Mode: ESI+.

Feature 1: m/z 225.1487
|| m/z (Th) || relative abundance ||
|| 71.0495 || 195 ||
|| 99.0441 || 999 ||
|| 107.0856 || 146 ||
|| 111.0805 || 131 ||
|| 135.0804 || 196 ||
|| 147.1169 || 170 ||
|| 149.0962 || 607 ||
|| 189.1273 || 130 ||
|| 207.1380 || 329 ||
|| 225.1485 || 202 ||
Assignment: Ion C13H21O3+, likely [M+H]+ of C13H20O3; structure open. (p = 0.91). RT = 177 s.
Fragment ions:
- 225.1485 C13H21O3+ precursor
- 207.1380 C13H19O2+
- 189.1273 C13H17O+
- 149.0962 C10H13O+
- 147.1169 C11H15+
- 135.0804 C9H11O+
- 111.0805 C7H11O+
- 107.0856 C8H11+
- 99.0441 C5H7O2+
- 71.0495 C4H7O+

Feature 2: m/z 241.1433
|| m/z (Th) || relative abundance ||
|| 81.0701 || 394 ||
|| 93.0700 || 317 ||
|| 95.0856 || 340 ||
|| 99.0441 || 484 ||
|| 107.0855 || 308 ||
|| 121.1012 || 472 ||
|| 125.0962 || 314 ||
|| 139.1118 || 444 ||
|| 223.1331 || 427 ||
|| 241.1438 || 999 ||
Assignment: Ion formula C13H21O4+; adduct and structure open. (p = 0.93). RT = 180 s.
Fragment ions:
- 241.1438 C13H21O4+ precursor
- 223.1331 C13H19O3+
- 139.1118 C9H15O+
- 107.0855 C8H11+
- 99.0441 C5H7O2+
- 95.0856 C7H11+
- 93.0700 C7H9+
- 81.0701 C6H9+

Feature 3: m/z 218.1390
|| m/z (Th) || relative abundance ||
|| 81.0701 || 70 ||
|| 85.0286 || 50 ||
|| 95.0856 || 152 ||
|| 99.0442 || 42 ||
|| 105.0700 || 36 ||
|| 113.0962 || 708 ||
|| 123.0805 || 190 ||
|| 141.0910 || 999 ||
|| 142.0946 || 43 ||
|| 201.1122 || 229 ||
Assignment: Ion formula C10H20NO4+; adduct and structure open. (p = 1.00). RT = 181 s.
Fragment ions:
- 201.1122 C10H17O4+
- 141.0910 C8H13O2+
- 113.0962 C7H13O+
- 99.0442 C5H7O2+
- 95.0856 C7H11+
- 85.0286 C4H5O2+
- 81.0701 C6H9+

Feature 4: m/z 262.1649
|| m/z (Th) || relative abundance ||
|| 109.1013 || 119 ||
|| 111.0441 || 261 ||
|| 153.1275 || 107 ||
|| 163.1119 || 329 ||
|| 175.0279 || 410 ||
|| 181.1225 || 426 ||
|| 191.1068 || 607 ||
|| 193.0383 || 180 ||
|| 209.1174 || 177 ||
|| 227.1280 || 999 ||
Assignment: Ion C12H24NO5+, likely [M+NH4]+ of C12H20O5; structure open. (p = 0.95). RT = 182 s.
Fragment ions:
- 227.1280 C12H19O4+
- 209.1174 C12H17O3+
- 191.1068 C12H15O2+
- 181.1225 C11H17O2+
- 163.1119 C11H15O+
- 153.1275 C10H17O+
- 111.0441 C6H7O2+
- 109.1013 C8H13+
Candidates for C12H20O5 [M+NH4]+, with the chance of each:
- 30% 4-Oxododecanedioic acid, O=C(O)CCCCCCCC(=O)CCC(=O)O
- 4% 6-Oxododecanedioic acid, O=C(O)CCCCCC(=O)CCCCC(=O)O
- 66% something else

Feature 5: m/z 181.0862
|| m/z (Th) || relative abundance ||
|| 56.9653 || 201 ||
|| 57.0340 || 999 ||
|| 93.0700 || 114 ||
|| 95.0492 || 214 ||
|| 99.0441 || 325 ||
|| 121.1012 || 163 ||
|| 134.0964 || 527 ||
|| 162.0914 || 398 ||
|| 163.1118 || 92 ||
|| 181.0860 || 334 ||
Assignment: Ion formula C10H13O3+; adduct and structure open. (p = 1.00). RT = 182 s.
Fragment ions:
- 181.0860 C10H13O3+ precursor
- 99.0441 C5H7O2+
- 95.0492 C6H7O+
- 93.0700 C7H9+
- 57.0340 C3H5O+

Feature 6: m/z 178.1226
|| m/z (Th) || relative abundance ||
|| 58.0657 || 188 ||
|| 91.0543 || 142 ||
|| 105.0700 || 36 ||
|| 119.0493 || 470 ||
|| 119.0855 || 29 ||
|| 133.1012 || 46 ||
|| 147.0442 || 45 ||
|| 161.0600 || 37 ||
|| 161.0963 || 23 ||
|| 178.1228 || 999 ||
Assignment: Ion formula C11H16NO+; adduct and structure open. (p = 1.00). RT = 184 s.
Fragment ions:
- 178.1228 C11H16NO+ precursor
- 161.0963 C11H13O+
- 119.0855 C9H11+
- 119.0493 C8H7O+
- 105.0700 C8H9+
- 91.0543 C7H7+
- 58.0657 C3H8N+
Candidates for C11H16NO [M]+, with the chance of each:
- 16% (2-formylphenyl)methyl-trimethylazanium, C[N+](C)(C)Cc1ccccc1C=O
- 9% trimethyl(phenacyl)azanium, C[N+](C)(C)CC(=O)c1ccccc1
- 6% (3-formylphenyl)methyl-trimethylazanium, C[N+](C)(C)Cc1cccc(C=O)c1
- 69% something else

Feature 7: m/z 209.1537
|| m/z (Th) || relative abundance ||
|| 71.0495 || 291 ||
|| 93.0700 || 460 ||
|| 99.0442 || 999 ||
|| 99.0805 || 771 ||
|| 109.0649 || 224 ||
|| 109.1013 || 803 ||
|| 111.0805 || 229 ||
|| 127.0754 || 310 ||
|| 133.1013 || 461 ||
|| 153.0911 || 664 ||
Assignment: Ion formula C13H21O2+; adduct and structure open. (p = 1.00). RT = 185 s.
Fragment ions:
- 153.0911 C9H13O2+
- 127.0754 C7H11O2+
- 111.0805 C7H11O+
- 109.1013 C8H13+
- 109.0649 C7H9O+
- 99.0805 C6H11O+
- 99.0442 C5H7O2+
- 93.0700 C7H9+
- 71.0495 C4H7O+

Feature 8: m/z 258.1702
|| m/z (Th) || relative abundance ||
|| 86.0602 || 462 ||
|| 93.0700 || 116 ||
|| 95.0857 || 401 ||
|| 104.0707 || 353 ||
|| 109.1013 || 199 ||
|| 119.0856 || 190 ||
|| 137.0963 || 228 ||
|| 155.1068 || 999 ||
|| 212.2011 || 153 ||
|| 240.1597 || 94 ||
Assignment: Ion C13H24NO4+, likely [M+H]+ of C13H23NO4; structure open. (p = 0.87). RT = 187 s.
Fragment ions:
- 240.1597 C13H22NO3+
- 155.1068 C9H15O2+
- 137.0963 C9H13O+
- 119.0856 C9H11+
- 109.1013 C8H13+
- 104.0707 C4H10NO2+
- 95.0857 C7H11+
- 93.0700 C7H9+
- 86.0602 C4H8NO+

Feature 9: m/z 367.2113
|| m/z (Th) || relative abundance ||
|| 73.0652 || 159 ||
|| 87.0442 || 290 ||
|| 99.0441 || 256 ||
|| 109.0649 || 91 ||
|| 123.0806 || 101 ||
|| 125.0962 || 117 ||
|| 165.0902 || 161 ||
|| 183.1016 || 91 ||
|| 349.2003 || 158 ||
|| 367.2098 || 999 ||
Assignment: The ion is best explained as C20H31O6+. RT = 187 s.
Fragment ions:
- 367.2098 C20H31O6+ precursor
- 349.2003 C20H29O5+
- 183.1016 C10H15O3+
- 165.0902 C10H13O2+
- 109.0649 C7H9O+
- 99.0441 C5H7O2+
- 87.0442 C4H7O2+
- 73.0652 C4H9O+

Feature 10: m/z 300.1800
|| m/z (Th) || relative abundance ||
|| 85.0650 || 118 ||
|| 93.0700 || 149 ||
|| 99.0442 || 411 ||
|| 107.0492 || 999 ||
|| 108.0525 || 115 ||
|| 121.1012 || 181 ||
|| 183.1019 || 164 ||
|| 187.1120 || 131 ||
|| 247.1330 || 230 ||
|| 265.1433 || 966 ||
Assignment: Ion formula C15H26NO5+; adduct and structure open. (p = 1.00). RT = 189 s.
Fragment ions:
- 265.1433 C15H21O4+
- 247.1330 C15H19O3+
- 187.1120 C13H15O+
- 183.1019 C10H15O3+
- 107.0492 C7H7O+
- 99.0442 C5H7O2+
- 93.0700 C7H9+
- 85.0650 C5H9O+

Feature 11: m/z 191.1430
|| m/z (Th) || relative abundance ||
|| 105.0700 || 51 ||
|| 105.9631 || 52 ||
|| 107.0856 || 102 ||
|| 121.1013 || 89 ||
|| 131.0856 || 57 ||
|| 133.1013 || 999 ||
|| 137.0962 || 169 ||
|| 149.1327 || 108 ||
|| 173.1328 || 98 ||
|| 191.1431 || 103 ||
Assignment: Ion formula C13H19O+; adduct and structure open. (p = 1.00). RT = 190 s.
Fragment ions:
- 191.1431 C13H19O+ precursor
- 173.1328 C13H17+
- 149.1327 C11H17+
- 137.0962 C9H13O+
- 131.0856 C10H11+
- 107.0856 C8H11+
- 105.0700 C8H9+
Candidates, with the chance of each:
- 5% CC1=CC(=O)CC(C)(C)C1C=CC(C)O as [M+H-H2O]+
- 5% 4-(2,6,6-Trimethylcyclohexa-1,3-dienyl)but-3-en-2-one, CC(=O)C=CC1=C(C)C=CCC1(C)C as [M+H]+
- 4% CC(=O)C=CC1C(C)=CCC(O)C1(C)C as [M+H-H2O]+
- 3% Megastigmatrienone, C=CC=CC1C(C)=CC(=O)CC1(C)C as [M+H]+
- 83% something else

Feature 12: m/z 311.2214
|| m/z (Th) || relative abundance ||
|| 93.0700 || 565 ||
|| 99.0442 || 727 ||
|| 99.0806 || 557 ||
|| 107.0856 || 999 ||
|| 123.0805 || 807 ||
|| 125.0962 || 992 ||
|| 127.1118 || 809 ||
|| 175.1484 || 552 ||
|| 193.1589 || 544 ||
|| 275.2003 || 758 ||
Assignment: Ion formula C18H31O4+; adduct and structure open. (p = 1.00). RT = 192 s.
Fragment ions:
- 275.2003 C18H27O2+
- 193.1589 C13H21O+
- 175.1484 C13H19+
- 127.1118 C8H15O+
- 107.0856 C8H11+
- 99.0806 C6H11O+
- 99.0442 C5H7O2+
- 93.0700 C7H9+

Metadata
Organism: Homo sapiens
Acquired on: Q Exactive
Extract: ethanol-water (9:1)
Clinical group: healthy
Method: C18 positive ESI, Q Exactive
Material: vagina
Project: Amerindians UrbanizationGradient
Accession: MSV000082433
